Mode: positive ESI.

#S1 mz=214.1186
(214.119, 999) "C9H16N3O3+ precursor",
(196.108, 618) "C9H14N3O2+ loss of H2O",
(70.065, 575) "C4H8N+ loss of C5H8N2O3",
(116.071, 379) "C5H10NO2+ loss of C4H6N2O",
(150.103, 270) "C8H12N3+ loss of CH2O2 + H2O",
(101.060, 249) "C5H9O2+ loss of C4H7N3O",
(198.149, 211),
(72.081, 205) "C4H10N+ loss of C5H6N2O3",
(98.096, 133) "C6H12N+ loss of C3H4N2O3",
(114.066, 132) "C4H8N3O+ loss of C5H8O2",
(154.098, 124) "C7H12N3O+ loss of C2H4O2",
(113.964, 102),
(169.061, 91) "C7H9N2O3+ loss of C2H7N",
(55.055, 88) "C4H7+ loss of C5H9N3O3"
Annotation: The ion is C9H16N3O3+. Estimated probability 0.99. tR 0.4 min.

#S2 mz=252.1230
(252.123, 999) "C13H18NO4+ precursor",
(152.071, 349) "C8H10NO2+ loss of C5H8O2",
(101.060, 270) "C5H9O2+ loss of C8H9NO2",
(55.055, 186) "C4H7+ loss of C9H11NO4",
(153.102, 121),
(122.097, 121) "C8H12N+ loss of C5H6O4",
(236.092, 114) "C12H14NO4+ loss of CH4",
(139.051, 105),
(154.086, 97) "C8H12NO2+ loss of C5H6O2",
(234.112, 94) "C13H16NO3+ loss of H2O",
(154.050, 71) "C7H8NO3+ loss of C6H10O",
(206.118, 69) "C12H16NO2+ loss of CH2O2",
(70.065, 62) "C4H8N+ loss of C9H10O4",
(87.044, 60) "C4H7O2+ loss of C9H11NO2"
Annotation: The ion is C13H18NO4+. Estimated probability 0.99. tR 0.5 min.

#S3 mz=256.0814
(256.081, 999) "C11H14NO6+ precursor",
(192.066, 305) "C10H10NO3+ loss of CH2O2 + H2O",
(238.071, 209) "C11H12NO5+ loss of H2O",
(210.076, 171) "C10H12NO4+ loss of CH2O2",
(126.055, 161) "C6H8NO2+ loss of C5H6O4",
(164.070, 159) "C9H10NO2+ loss of C2H4O4",
(220.060, 112) "C11H10NO4+ loss of 2 H2O",
(222.076, 75),
(180.066, 73) "C9H10NO3+ loss of C2H4O3",
(111.055, 66),
(194.081, 51) "C10H12NO3+ loss of CH2O3",
(70.065, 50) "C4H8N+ loss of C7H6O6",
(197.093, 49),
(238.119, 46)
Annotation: Ion C11H14NO6+, likely [M+H]+ of C11H13NO6; structure open. Estimated probability 0.84. tR 0.4 min.
Chance of each structure for C11H13NO6 [M+H]+: 2-(3,4-dimethyl-2,5-dioxopyrrol-1-yl)pentanedioic acid, CC1=C(C)C(=O)N(C(CCC(=O)O)C(=O)O)C1=O (0.12) | O=Cc1ccc(CO)n1C(CCC(=O)O)C(=O)O (in silico) (0.05) | O=C(O)CCC(Nc1ccc(O)c(O)c1)C(=O)O (in silico) (0.05) | none of these (0.78)

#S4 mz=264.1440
(200.128, 999) "C10H18NO3+ loss of CH2O2 + H2O",
(246.133, 911) "C11H20NO5+ loss of H2O",
(228.123, 468) "C11H18NO4+ loss of 2 H2O",
(122.071, 325),
(218.139, 300) "C10H20NO4+ loss of CH2O2",
(86.096, 262) "C5H12N+ loss of C6H10O6",
(131.058, 170),
(182.118, 167) "C10H16NO2+ loss of CH6O4",
(201.132, 134),
(247.137, 121),
(132.102, 104) "C6H14NO2+ loss of C5H8O4",
(144.048, 82),
(128.107, 68) "C7H14NO+ loss of C4H8O5",
(264.144, 66) "C11H22NO6+ precursor"
Annotation: Ion C11H22NO6+, likely [M+H]+ of C11H21NO6; structure open. Class: Carboxylic acids and derivatives. Estimated probability 0.99. tR 0.4 min.
Chance of each structure for C11H21NO6 [M+H]+: CC(C)CC(NCC(=O)C(O)C(O)CO)C(=O)O (0.19) | CC(C)CC(NCC1(O)OCC(O)C1O)C(=O)O (in silico) (0.06) | none of these (0.75)

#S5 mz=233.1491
(74.060, 999) "C3H8NO+ loss of C7H13NO3",
(86.097, 611) "C5H12N+ loss of C5H9NO4",
(132.102, 563) "C6H14NO2+ loss of C4H7NO2",
(101.060, 454) "C5H9O2+ loss of C5H12N2O2",
(216.123, 361) "C10H18NO4+ loss of NH3",
(100.076, 353) "C5H10NO+ loss of C5H11NO3",
(187.145, 296) "C9H19N2O2+ loss of CH2O2",
(156.102, 261) "C8H14NO2+ loss of C2H7NO2",
(193.930, 244),
(161.071, 231),
(174.113, 229) "C8H16NO3+ loss of C2H5NO",
(55.055, 216) "C4H7+ loss of C6H14N2O4",
(186.149, 156),
(172.097, 144) "C8H14NO3+ loss of C2H7NO"
Annotation: Ion C10H21N2O4+, likely [M+H]+ of C10H20N2O4; structure open. Class: Carboxylic acids and derivatives. Estimated probability 0.98. tR 0.6 min.
Chance of each structure for C10H20N2O4 [M+H]+: Threonylleucine, CC(C)CC(NC(=O)C(N)C(C)O)C(=O)O (0.08) | Thr-Ile, CCC(C)C(NC(=O)C(N)C(C)O)C(=O)O (0.04) | none of these (0.88)

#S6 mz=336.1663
(220.119, 999) "C10H14N5O+ loss of C5H8O3",
(336.167, 151) "C15H22N5O4+ precursor",
(221.123, 107),
(148.062, 54) "C6H6N5+ loss of C9H16O4"
Annotation: Ion C15H22N5O4+, likely [M+H]+ of C15H21N5O4; structure open. Class: Purine nucleosides. Estimated probability 0.93. tR 0.4 min.

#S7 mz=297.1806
(297.181, 999) "C15H25N2O4+ precursor",
(101.060, 756) "C5H9O2+ loss of C10H16N2O2",
(118.086, 643) "C5H12NO2+ loss of C10H13NO2",
(69.034, 600) "C4H5O+",
(111.044, 423) "C6H7O2+ loss of C9H18N2O2",
(235.180, 318) "C14H23N2O+ loss of CH2O3",
(83.049, 268) "C5H7O+",
(129.055, 244) "C6H9O3+ loss of C9H16N2O",
(87.044, 231) "C4H7O2+",
(139.039, 226) "C7H7O3+ loss of C8H18N2O",
(114.066, 204),
(81.034, 182) "C5H5O+",
(85.028, 159) "C4H5O2+",
(152.057, 142)
Annotation: Ion formula probably C15H25N2O4+. Estimated probability 0.59. tR 0.4 min.

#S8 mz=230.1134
(230.113, 999) "C9H16N3O4+ precursor",
(70.065, 125) "C4H8N+ loss of C5H8N2O4",
(142.086, 108) "C7H12NO2+ loss of C2H4N2O2",
(200.103, 100) "C8H14N3O3+ loss of CH2O",
(144.077, 88) "C5H10N3O2+ loss of C4H6O2",
(81.034, 80) "C5H5O+ loss of C4H11N3O3",
(98.060, 62) "C5H8NO+ loss of C4H8N2O3",
(212.103, 61) "C9H14N3O3+ loss of H2O",
(86.060, 58) "C4H8NO+ loss of C5H8N2O3",
(212.092, 56),
(184.108, 56) "C8H14N3O2+ loss of CH2O2",
(72.081, 55) "C4H10N+ loss of C5H6N2O4",
(101.060, 52) "C5H9O2+ loss of C4H7N3O2",
(86.096, 52) "C5H12N+ loss of C4H4N2O4"
Annotation: Ion C9H16N3O4+, likely [M+H]+ of C9H15N3O4; structure open. Estimated probability 0.74. tR 0.4 min.

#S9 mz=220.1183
(220.119, 999) "C9H18NO5+ precursor",
(156.102, 605) "C8H14NO2+ loss of CH2O2 + H2O",
(202.108, 446) "C9H16NO4+ loss of H2O",
(60.045, 438) "C2H6NO+ loss of C7H12O4",
(86.096, 433) "C5H12N+ loss of C4H6O5",
(173.129, 406),
(132.102, 393) "C6H14NO2+ loss of C3H4O3",
(112.076, 270) "C6H10NO+ loss of C3H8O4",
(174.113, 221) "C8H16NO3+ loss of CH2O2",
(100.076, 178) "C5H10NO+ loss of C4H8O4",
(148.062, 150),
(184.097, 140) "C9H14NO3+ loss of 2 H2O",
(101.060, 137) "C5H9O2+ loss of C4H9NO3",
(84.081, 107) "C5H10N+ loss of C4H8O5"
Annotation: The ion is C9H18NO5+. Class: Carboxylic acids and derivatives. Estimated probability 1.00. tR 0.5 min.

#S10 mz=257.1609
(257.161, 999) "C11H21N4O3+ precursor",
(197.129, 409) "C10H17N2O2+ loss of CH4N2O",
(198.113, 391) "C10H16NO3+ loss of CH5N3",
(70.065, 340) "C4H8N+ loss of C7H13N3O3",
(100.076, 296) "C5H10NO+ loss of C6H11N3O2",
(240.134, 140) "C11H18N3O3+ loss of NH3",
(239.150, 110) "C11H19N4O2+ loss of H2O",
(112.087, 93) "C5H10N3+ loss of C6H11NO3",
(113.071, 87) "C5H9N2O+ loss of C6H12N2O2",
(169.061, 81) "C7H9N2O3+ loss of C4H12N2",
(126.055, 79) "C6H8NO2+ loss of C5H13N3O",
(154.123, 75) "C9H16NO+ loss of C2H5N3O2",
(112.076, 71) "C6H10NO+ loss of C5H11N3O2",
(152.107, 67) "C9H14NO+ loss of C2H7N3O2"
Annotation: Ion C11H21N4O3+, likely [M+H]+ of C11H20N4O3; structure open. Estimated probability 0.84. tR 0.5 min.

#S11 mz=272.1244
(272.124, 999) "C11H18N3O5+ precursor",
(156.065, 279) "C7H10NO3+ loss of C4H8N2O2",
(70.065, 266) "C4H8N+",
(127.039, 231) "C6H7O3+ loss of C5H11N3O2",
(100.076, 185) "C5H10NO+ loss of C6H8N2O4",
(226.071, 181) "C10H12NO5+ loss of CH6N2",
(116.071, 135) "C5H10NO2+ loss of C6H8N2O3",
(128.071, 133) "C6H10NO2+ loss of C5H8N2O3",
(84.081, 126) "C5H10N+ loss of C6H8N2O5",
(168.138, 121) "C10H18NO+ loss of CN2O4",
(72.081, 117) "C4H10N+",
(86.096, 114) "C5H12N+ loss of C6H6N2O5",
(254.113, 106) "C11H16N3O4+ loss of H2O",
(101.060, 96) "C5H9O2+ loss of C6H9N3O3"
Annotation: Ion C11H18N3O5+, likely [M+H]+ of C11H17N3O5; structure open. Estimated probability 0.72. tR 0.4 min.

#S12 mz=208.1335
(208.133, 999) "C12H18NO2+ precursor",
(108.081, 680) "C7H10N+ loss of C5H8O2",
(101.060, 363) "C5H9O2+ loss of C7H9N",
(110.060, 340) "C6H8NO+ loss of C6H10O",
(55.055, 181) "C4H7+ loss of C8H11NO2",
(87.044, 181) "C4H7O2+ loss of C8H11N",
(103.039, 173),
(59.050, 73) "C3H7O+ loss of C9H11NO",
(83.049, 70) "C5H7O+ loss of C7H11NO",
(89.060, 60),
(163.096, 60),
(109.084, 56),
(124.076, 45) "C7H10NO+ loss of C5H8O",
(70.065, 36) "C4H8N+ loss of C8H10O2"
Annotation: The ion is C12H18NO2+. Estimated probability 1.00. tR 0.6 min.

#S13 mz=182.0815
(96.044, 999) "C5H6NO+ loss of C4H6O2",
(87.044, 920) "C4H7O2+ loss of C5H5NO",
(182.081, 849) "C9H12NO3+ precursor",
(136.076, 264) "C8H10NO+ loss of CH2O2",
(113.964, 209),
(165.055, 95) "C9H9O3+ loss of NH3",
(123.044, 93) "C7H7O2+ loss of C2H5NO",
(119.049, 57) "C8H7O+ loss of CH5NO2",
(97.048, 54),
(147.044, 52) "C9H7O2+ loss of H2O + NH3",
(69.034, 49) "C4H5O+ loss of C5H7NO2",
(141.959, 48),
(131.974, 47),
(138.055, 45) "C7H8NO2+ loss of C2H4O"
Annotation: The ion is C9H12NO3+. May be an in-source fragment. Estimated probability 1.00. tR 0.3 min.

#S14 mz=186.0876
(186.088, 999) "C7H12N3O3+ precursor",
(114.066, 354) "C4H8N3O+ loss of C3H4O2",
(116.071, 297) "C5H10NO2+ loss of C2H2N2O",
(126.066, 186) "C5H8N3O+ loss of C2H4O2",
(168.077, 173) "C7H10N3O2+ loss of H2O",
(125.082, 133),
(140.082, 130) "C6H10N3O+ loss of CH2O2",
(70.065, 98) "C4H8N+ loss of C3H4N2O3",
(168.102, 97),
(128.071, 81) "C6H10NO2+ loss of CH2N2O",
(98.060, 65) "C5H8NO+ loss of C2H4N2O2",
(115.050, 60) "C4H7N2O2+ loss of C3H5NO",
(158.092, 47) "C6H12N3O2+ loss of CO",
(142.086, 45)
Annotation: The ion is C7H12N3O3+. Estimated probability 0.99. tR 0.3 min.

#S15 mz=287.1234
(72.081, 999) "C4H10N+",
(287.124, 674) "C12H19N2O6+ precursor",
(269.113, 553) "C12H17N2O5+ loss of H2O",
(70.065, 531) "C4H8N+",
(211.108, 516) "C10H15N2O3+ loss of C2H4O3",
(241.118, 483) "C11H17N2O4+ loss of CH2O2",
(171.149, 481) "C9H19N2O+ loss of C3O5",
(140.071, 478) "C7H10NO2+ loss of C5H9NO4",
(101.060, 415) "C5H9O2+ loss of C7H10N2O4",
(112.076, 391) "C6H10NO+ loss of C6H9NO5",
(116.071, 371) "C5H10NO2+ loss of C7H9NO4",
(144.102, 321) "C7H14NO2+ loss of C5H5NO4",
(244.097, 320),
(130.087, 307) "C6H12NO2+ loss of C6H7NO4"
Annotation: Ion C12H19N2O6+, likely [M+H]+ of C12H18N2O6; structure open. Class: Carboxylic acids and derivatives. Estimated probability 0.75. tR 0.4 min.

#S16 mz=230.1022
(101.060, 999) "C5H9O2+ loss of C5H7NO3",
(118.086, 784) "C5H12NO2+ loss of C5H4O3",
(100.076, 764) "C5H10NO+ loss of C5H6O4",
(86.060, 707) "C4H8NO+ loss of C6H8O4",
(212.092, 689) "C10H14NO4+ loss of H2O",
(84.081, 588) "C5H10N+ loss of C5H6O5",
(70.065, 532) "C4H8N+ loss of C6H8O5",
(230.102, 528) "C10H16NO5+ precursor",
(98.060, 526) "C5H8NO+ loss of C5H8O4",
(71.049, 471) "C4H7O+ loss of C6H9NO4",
(86.096, 465) "C5H12N+ loss of C5H4O5",
(194.081, 452) "C10H12NO3+ loss of 2 H2O",
(128.071, 429) "C6H10NO2+ loss of C4H6O3",
(113.060, 418) "C6H9O2+ loss of C4H7NO3"
Annotation: Ion C10H16NO5+, likely [M+H]+ of C10H15NO5; structure open. Estimated probability 0.92. tR 0.5 min.

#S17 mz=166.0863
(166.086, 999) "C9H12NO2+ precursor",
(148.076, 70) "C9H10NO+ loss of H2O",
(123.044, 62) "C7H7O2+ loss of C2H5N",
(150.055, 49) "C8H8NO2+ loss of CH4",
(96.044, 48) "C5H6NO+ loss of C4H6O",
(84.960, 32),
(120.081, 20) "C8H10N+ loss of CH2O2",
(119.049, 20) "C8H7O+ loss of CH5NO",
(95.049, 18) "C6H7O+ loss of C3H5NO",
(124.047, 17),
(151.063, 16) "C8H9NO2+•",
(122.060, 12) "C7H8NO+ loss of C2H4O",
(121.089, 11) "C8H11N+•",
(147.044, 11)
Annotation: The ion is C9H12NO2+. Estimated probability 1.00. tR 0.3 min.

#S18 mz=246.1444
(246.144, 999) "C10H20N3O4+ precursor",
(100.076, 279) "C5H10NO+ loss of C5H10N2O3",
(101.060, 240) "C5H9O2+ loss of C5H11N3O2",
(118.086, 187) "C5H12NO2+ loss of C5H8N2O2",
(212.092, 151),
(166.086, 145) "C9H12NO2+ loss of CH8N2O2",
(104.071, 116) "C4H10NO2+ loss of C6H10N2O2",
(141.102, 101) "C7H13N2O+ loss of C3H7NO3",
(86.096, 98) "C5H12N+ loss of C5H8N2O4",
(87.044, 82) "C4H7O2+ loss of C6H13N3O2",
(187.108, 76) "C8H15N2O3+ loss of C2H5NO",
(87.055, 67) "C3H7N2O+ loss of C7H13NO3",
(229.118, 60) "C10H17N2O4+ loss of NH3",
(86.060, 60) "C4H8NO+ loss of C6H12N2O3"
Annotation: Ion C10H20N3O4+, likely [M+H]+ of C10H19N3O4; structure open. Class: Carboxylic acids and derivatives. Estimated probability 0.98. tR 0.5 min.
Chance of each structure for C10H19N3O4 [M+H]+: Asparaginyl-Isoleucine, CCC(C)C(NC(=O)C(N)CC(N)=O)C(=O)O (0.06) | Asn-Leu, CC(C)CC(NC(=O)C(N)CC(N)=O)C(=O)O (0.05) | none of these (0.89)

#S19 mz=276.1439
(230.139, 999) "C11H20NO4+ loss of CH2O2",
(258.133, 820) "C12H20NO5+ loss of H2O",
(276.144, 818) "C12H22NO6+ precursor",
(138.055, 798) "C7H8NO2+ loss of C5H14O4",
(86.096, 681) "C5H12N+ loss of C7H10O6",
(84.081, 470) "C5H10N+ loss of C7H12O6",
(88.039, 426) "C3H6NO2+ loss of C9H16O4",
(132.102, 416) "C6H14NO2+ loss of C6H8O4",
(212.128, 257) "C11H18NO3+ loss of CH2O2 + H2O",
(97.028, 239) "C5H5O2+ loss of C7H17NO4",
(126.055, 229) "C6H8NO2+ loss of C6H14O4",
(130.086, 204) "C6H12NO2+ loss of C6H10O4",
(144.066, 191) "C6H10NO3+ loss of C6H12O3",
(127.039, 185) "C6H7O3+ loss of C6H15NO3"
Annotation: The ion is C12H22NO6+. Class: Carboxylic acids and derivatives. Estimated probability 1.00. tR 0.4 min.
Chance of each structure for C12H23NO7 [M+H-H2O]+: CC(C)CC(NC(C=O)C(O)C(O)C(O)CO)C(=O)O (0.25) | CC(C)CC(NCC(=O)C(O)C(O)C(O)CO)C(=O)O (0.06) | none of these (0.69)

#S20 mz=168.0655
(168.066, 999) "C8H10NO3+ precursor",
(96.044, 237) "C5H6NO+ loss of C3H4O2",
(150.055, 92) "C8H8NO2+ loss of H2O",
(152.071, 76),
(73.029, 46) "C3H5O2+ loss of C5H5NO",
(72.081, 18),
(122.060, 17) "C7H8NO+ loss of CH2O2",
(109.076, 16),
(126.055, 15) "C6H8NO2+ loss of C2H2O",
(152.081, 15),
(110.060, 13) "C6H8NO+ loss of C2H2O2",
(97.048, 13),
(134.060, 10),
(128.019, 9)
Annotation: The ion is C8H10NO3+. Estimated probability 1.00. tR 0.3 min.

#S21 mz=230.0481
(184.043, 999) "C8H10NO2S+ loss of CH2O2",
(230.048, 922) "C9H12NO4S+ precursor",
(86.096, 352),
(126.055, 332) "C6H8NO2+ loss of C3H4O2S",
(70.065, 208) "C4H8N+ loss of C5H4O4S",
(101.060, 183) "C5H9O2+ loss of C4H3NO2S",
(115.021, 151) "C5H7OS+ loss of C4H5NO3",
(185.047, 104),
(132.102, 93),
(185.092, 92),
(156.048, 92) "C7H10NOS+ loss of C2H2O3",
(140.071, 89) "C7H10NO2+ loss of C2H2O2S",
(166.032, 60) "C8H8NOS+ loss of CH2O2 + H2O",
(186.149, 56)
Annotation: The ion is C9H12NO4S+. Class: Carboxylic acids and derivatives. Estimated probability 0.99. tR 0.6 min.

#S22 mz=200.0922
(154.086, 999) "C8H12NO2+ loss of CH2O2",
(200.092, 234) "C9H14NO4+ precursor",
(182.081, 203) "C9H12NO3+ loss of H2O",
(126.092, 149) "C7H12NO+ loss of C2H2O3",
(155.070, 97) "C8H11O3+ loss of CH3NO",
(138.092, 93) "C8H12NO+ loss of CH2O3",
(155.090, 87),
(128.951, 77),
(156.102, 68) "C8H14NO2+ loss of CO2",
(166.086, 56),
(182.045, 55),
(131.975, 52),
(84.044, 51) "C4H6NO+ loss of C5H8O3",
(130.050, 49) "C5H8NO3+ loss of C4H6O"
Annotation: Ion formula probably C9H14NO4+. Estimated probability 0.89. tR 0.6 min.

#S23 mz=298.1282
(280.118, 999) "C14H18NO5+ loss of H2O",
(234.112, 913) "C13H16NO3+ loss of CH2O2 + H2O",
(262.107, 603) "C14H16NO4+ loss of 2 H2O",
(120.081, 450) "C8H10N+ loss of C6H10O6",
(85.028, 270) "C4H5O2+",
(131.058, 199),
(132.081, 195) "C9H10N+ loss of C5H10O6",
(252.123, 171) "C13H18NO4+ loss of CH2O2",
(101.060, 170) "C5H9O2+ loss of C9H11NO4",
(298.128, 168) "C14H20NO6+ precursor",
(166.086, 152) "C9H12NO2+ loss of C5H8O4",
(73.065, 144) "C4H9O+",
(179.082, 137),
(281.122, 133)
Annotation: Ion C14H20NO6+, likely [M+H]+ of C14H19NO6; structure open. Class: Carboxylic acids and derivatives. Estimated probability 0.95. tR 0.6 min.
Chance of each structure for C14H19NO6 [M+H]+: O=C(O)C(Cc1ccccc1)NCC1(O)OCC(O)C1O (0.24) | O=C(O)C(Cc1ccccc1)NCC(=O)C(O)C(O)CO (0.19) | none of these (0.57)

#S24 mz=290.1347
(290.135, 999) "C11H20N3O6+ precursor",
(200.103, 182) "C8H14N3O3+ loss of C3H6O3",
(146.093, 112) "C5H12N3O2+ loss of C6H8O4",
(70.065, 84) "C4H8N+",
(72.081, 73) "C4H10N+",
(129.102, 73) "C6H13N2O+ loss of C5H7NO5",
(86.060, 67) "C4H8NO+",
(87.044, 65) "C4H7O2+",
(166.086, 63) "C9H12NO2+ loss of C2H8N2O4",
(272.124, 57) "C11H18N3O5+ loss of H2O",
(144.066, 56) "C6H10NO3+ loss of C5H10N2O3",
(114.066, 53) "C4H8N3O+ loss of C7H12O5",
(152.071, 51) "C8H10NO2+ loss of C3H10N2O4",
(81.034, 50) "C5H5O+"
Annotation: Ion C11H20N3O6+, likely [M+H]+ of C11H19N3O6; structure open. Estimated probability 0.71. tR 0.3 min.

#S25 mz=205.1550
(100.076, 999) "C5H10NO+ loss of C4H11NO2",
(171.065, 114),
(160.097, 113) "C7H14NO3+ loss of C2H7N",
(81.034, 72) "C5H5O+ loss of C4H16N2O2",
(101.079, 70),
(142.086, 65) "C7H12NO2+ loss of C2H9NO",
(125.060, 49),
(113.060, 47) "C6H9O2+ loss of C3H12N2O",
(81.070, 45) "C6H9+ loss of C3H12N2O3",
(161.071, 37),
(153.091, 36),
(111.081, 31),
(101.060, 25),
(153.055, 23)
Annotation: The ion is C9H21N2O3+. Estimated probability 0.98. tR 0.6 min.

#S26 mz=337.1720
(337.172, 999) "C12H25N4O7+ precursor",
(70.065, 756) "C4H8N+",
(158.922, 674),
(237.087, 320) "C11H13N2O4+ loss of CH12N2O3",
(112.087, 239) "C5H10N3+",
(175.119, 208) "C6H15N4O2+ loss of C6H10O5",
(114.103, 206) "C5H12N3+",
(60.056, 163),
(254.113, 153) "C11H16N3O4+ loss of CH9NO3",
(159.076, 151) "C6H11N2O3+ loss of C6H14N2O4",
(257.161, 139) "C11H21N4O3+ loss of CH4O4",
(220.119, 112),
(114.055, 109) "C5H8NO2+",
(173.140, 107) "C7H17N4O+ loss of C5H8O6"
Annotation: Ion C12H25N4O7+, likely [M+H]+ of C12H24N4O7; structure open. Estimated probability 0.95. tR 0.2 min.

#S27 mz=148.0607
(84.044, 999) "C4H6NO+ loss of CH2O2 + H2O",
(102.055, 305) "C4H8NO2+ loss of CH2O2",
(130.050, 269) "C5H8NO3+ loss of H2O",
(84.081, 97),
(148.061, 84) "C5H10NO4+ precursor",
(88.039, 78) "C3H6NO2+ loss of C2H4O2",
(87.044, 76) "C4H7O2+ loss of CH3NO2",
(105.034, 62),
(85.048, 46),
(130.087, 36),
(103.054, 34),
(101.060, 29),
(56.050, 27),
(130.966, 27)
Annotation: The ion is C5H10NO4+. Class: Carboxylic acids and derivatives. Estimated probability 1.00. tR 0.5 min.

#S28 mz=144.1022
(126.092, 999) "C7H12NO+ loss of H2O",
(144.102, 765) "C7H14NO2+ precursor",
(127.076, 747) "C7H11O2+ loss of NH3",
(84.960, 323),
(85.028, 318) "C4H5O2+ loss of C3H9N",
(81.070, 279) "C6H9+ loss of CH5NO2",
(100.112, 162) "C6H14N+ loss of CO2",
(122.019, 125),
(98.096, 115) "C6H12N+ loss of CH2O2",
(109.065, 90) "C7H9O+ loss of H2O + NH3",
(99.044, 77) "C5H7O2+ loss of C2H7N",
(85.065, 64) "C5H9O+ loss of C2H5NO",
(79.054, 59) "C6H7+ loss of CH7NO2",
(102.970, 49)
Annotation: The ion is C7H14NO2+. Estimated probability 0.97. tR 0.6 min.

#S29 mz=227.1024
(116.071, 999) "C5H10NO2+ loss of C5H5NO2",
(70.065, 923) "C4H8N+ loss of C6H7NO4",
(209.092, 759) "C10H13N2O3+ loss of H2O",
(84.044, 618) "C4H6NO+ loss of C6H9NO3",
(181.097, 583) "C9H13N2O2+ loss of CH2O2",
(227.102, 494) "C10H15N2O4+ precursor",
(126.055, 287) "C6H8NO2+ loss of C4H7NO2",
(210.124, 175),
(192.113, 159),
(101.060, 146) "C5H9O2+ loss of C5H6N2O2",
(208.108, 140),
(166.050, 103) "C8H8NO3+ loss of C2H7NO",
(182.081, 99) "C9H12NO3+ loss of CH3NO",
(165.055, 91) "C9H9O3+ loss of CH6N2O"
Annotation: Ion C10H15N2O4+, likely [M+H]+ of C10H14N2O4; structure open. Class: Carboxylic acids and derivatives. Estimated probability 0.94. tR 0.6 min.

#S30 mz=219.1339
(60.045, 999) "C2H6NO+ loss of C7H13NO3",
(132.102, 958) "C6H14NO2+ loss of C3H5NO2",
(173.129, 876) "C8H17N2O2+ loss of CH2O2",
(86.096, 868) "C5H12N+ loss of C4H7NO4",
(156.102, 618) "C8H14NO2+ loss of CH5NO2",
(202.108, 427) "C9H16NO4+ loss of NH3",
(112.076, 233) "C6H10NO+ loss of C3H9NO3",
(219.134, 204) "C9H19N2O4+ precursor",
(174.113, 194) "C8H16NO3+ loss of CH3NO",
(100.076, 180) "C5H10NO+ loss of C4H9NO3",
(148.062, 156),
(101.060, 143) "C5H9O2+ loss of C4H10N2O2",
(184.097, 142) "C9H14NO3+ loss of H2O + NH3",
(84.081, 115) "C5H10N+ loss of C4H9NO4"
Annotation: Ion C9H19N2O4+, likely [M+H]+ of C9H18N2O4; structure open. Class: Carboxylic acids and derivatives. Estimated probability 0.98. tR 0.5 min.
Chance of each structure for C9H18N2O4 [M+H]+: Ser-Ile, CCC(C)C(NC(=O)C(N)CO)C(=O)O (0.06) | Serylleucine, CC(C)CC(NC(=O)C(N)CO)C(=O)O (0.05) | none of these (0.89)

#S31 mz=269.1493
(269.149, 999) "C13H21N2O4+ precursor",
(169.097, 245) "C8H13N2O2+ loss of C5H8O2",
(69.045, 196) "C3H5N2+",
(101.060, 122) "C5H9O2+ loss of C8H12N2O2",
(55.055, 64) "C4H7+",
(83.049, 29) "C5H7O+ loss of C8H14N2O3",
(252.123, 26) "C13H18NO4+ loss of NH3",
(170.101, 21),
(152.071, 19) "C8H10NO2+ loss of C5H11NO2",
(70.065, 18) "C4H8N+ loss of C9H13NO4",
(251.139, 17) "C13H19N2O3+ loss of H2O",
(168.066, 17) "C8H10NO3+ loss of C5H11NO",
(127.039, 15) "C6H7O3+ loss of C7H14N2O",
(102.055, 13) "C4H8NO2+ loss of C9H13NO2"
Annotation: Ion formula probably C13H21N2O4+. Another ion of the same compound would help confirm this. Estimated probability 0.74. tR 0.5 min.

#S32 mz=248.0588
(184.043, 999) "C8H10NO2S+ loss of CH2O2 + H2O",
(230.048, 743) "C9H12NO4S+ loss of H2O",
(102.037, 260) "C4H8NS+ loss of C5H6O5",
(104.053, 181) "C4H10NS+ loss of C5H4O5",
(158.027, 115) "C6H8NO2S+ loss of C3H6O3",
(138.038, 110) "C7H8NS+ loss of C2H6O5",
(185.046, 104),
(86.096, 103) "C5H12N+ loss of C4H2O5S",
(56.050, 101) "C3H6N+ loss of C6H8O5S",
(116.071, 92) "C5H10NO2+ loss of C4H4O3S",
(202.054, 88) "C8H12NO3S+ loss of CH2O2",
(201.123, 82),
(231.052, 73),
(125.096, 70) "C8H13O+ loss of CHNO4S"
Annotation: Ion C9H14NO5S+, likely [M+H]+ of C9H13NO5S; structure open. Class: Carboxylic acids and derivatives. Estimated probability 0.89. tR 0.6 min.
Chance of each structure for C9H13NO5S [M+H]+: CSCCC(NC(=O)C=CC(=O)O)C(=O)O (0.33) | C=C(C(=O)O)C(=O)NC(CCSC)C(=O)O (in silico) (0.04) | none of these (0.63)

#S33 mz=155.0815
(137.071, 999) "C7H9N2O+ loss of H2O",
(155.082, 540) "C7H11N2O2+ precursor",
(95.060, 417) "C5H7N2+ loss of C2H4O2",
(110.071, 115),
(138.074, 82),
(79.021, 72),
(109.076, 69) "C6H9N2+ loss of CH2O2",
(96.044, 37),
(110.060, 27),
(96.064, 24),
(113.964, 23)
Annotation: Ion C7H11N2O2+, likely [M+H]+ of C7H10N2O2; structure open. Estimated probability 0.99. tR 0.3 min.
Chance of each structure for C7H10N2O2 [M+H]+: 3-(1-methylimidazol-4-yl)propanoic acid, Cn1cnc(CCC(=O)O)c1 (0.13) | none of these (0.87)
